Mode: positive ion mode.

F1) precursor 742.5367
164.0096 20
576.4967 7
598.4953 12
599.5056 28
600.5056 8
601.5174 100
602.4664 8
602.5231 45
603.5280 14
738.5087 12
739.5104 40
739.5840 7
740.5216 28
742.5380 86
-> PE 36:3, C41H76NO8P, [M+H]+; phosphatidylethanolamine by its class-specific fragments. Only the total of carbons and double bonds is known. RT = 833 s.
Peak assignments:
742.5380 precursor
601.5174 C39H69O4+
599.5056 C39H67O4+
598.4953 C35H69NO4P+

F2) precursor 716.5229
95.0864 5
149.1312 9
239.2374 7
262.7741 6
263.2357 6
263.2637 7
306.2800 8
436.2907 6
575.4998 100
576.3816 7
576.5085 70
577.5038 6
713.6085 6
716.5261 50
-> phosphatidylethanolamine; PE 34:2; C39H74NO8P; [M+H]+. Only the total of carbons and double bonds is known. RT = 818 s.
Peak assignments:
716.5261 precursor
306.2800 C20H36NO+
239.2374 C16H31O+
95.0864 C7H11+

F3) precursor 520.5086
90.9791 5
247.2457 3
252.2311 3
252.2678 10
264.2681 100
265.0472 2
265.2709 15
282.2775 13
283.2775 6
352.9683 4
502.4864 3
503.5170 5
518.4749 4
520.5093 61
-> Fragments are those of a ceramide. Mass fits Cer 18:1;O2/16:0, C34H67NO3, as [M+H-H2O]+. Double-bond positions are not determined. RT = 830 s.
Peak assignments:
520.5093 precursor
264.2681 C18H34N+
252.2678 C17H34N+

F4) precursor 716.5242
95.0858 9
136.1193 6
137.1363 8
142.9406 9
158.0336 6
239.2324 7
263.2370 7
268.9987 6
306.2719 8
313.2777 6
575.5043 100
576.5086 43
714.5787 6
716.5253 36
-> Level 3: PE 34:2 | C39H74NO8P | [M+H]+. RT = 819 s.
Peak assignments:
716.5253 precursor
575.5043 C37H67O4+
263.2370 C18H31O+
95.0858 C7H11+

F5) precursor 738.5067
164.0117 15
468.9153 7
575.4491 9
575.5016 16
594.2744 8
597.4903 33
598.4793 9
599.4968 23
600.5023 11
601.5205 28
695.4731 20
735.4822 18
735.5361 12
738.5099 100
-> Level 4: C41H73NO8P+. RT = 819 s.
Peak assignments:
738.5099 precursor
601.5205 C39H69O4+
597.4903 C39H65O4+
575.5016 C37H67O4+
575.4491 C39H59O3+
164.0117 C4H7NO4P+

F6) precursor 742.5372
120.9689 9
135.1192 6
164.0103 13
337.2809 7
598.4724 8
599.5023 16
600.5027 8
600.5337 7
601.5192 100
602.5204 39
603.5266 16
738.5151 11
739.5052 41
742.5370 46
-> Lipid: PE 36:3 (C41H76NO8P, [M+H]+). Sum composition; the individual chains are not resolved. RT = 831 s.
Peak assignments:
742.5370 precursor
601.5192 C39H69O4+
599.5023 C39H67O4+
164.0103 C4H7NO4P+
120.9689 C2H2O4P+

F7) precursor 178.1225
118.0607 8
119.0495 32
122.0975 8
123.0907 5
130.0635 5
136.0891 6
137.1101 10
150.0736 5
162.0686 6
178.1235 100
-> Likely formula C11H15NO ([M+H]+, ion C11H16NO+). RT = 875 s.
Peak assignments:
178.1235 precursor
136.0891 C9H12O+•
122.0975 C8H12N+ (loss of C3H4O)
119.0495 C8H7O+ (loss of C3H9N)

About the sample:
Sample origin: Mus musculus
Mass spectrometer: maXis
Preparation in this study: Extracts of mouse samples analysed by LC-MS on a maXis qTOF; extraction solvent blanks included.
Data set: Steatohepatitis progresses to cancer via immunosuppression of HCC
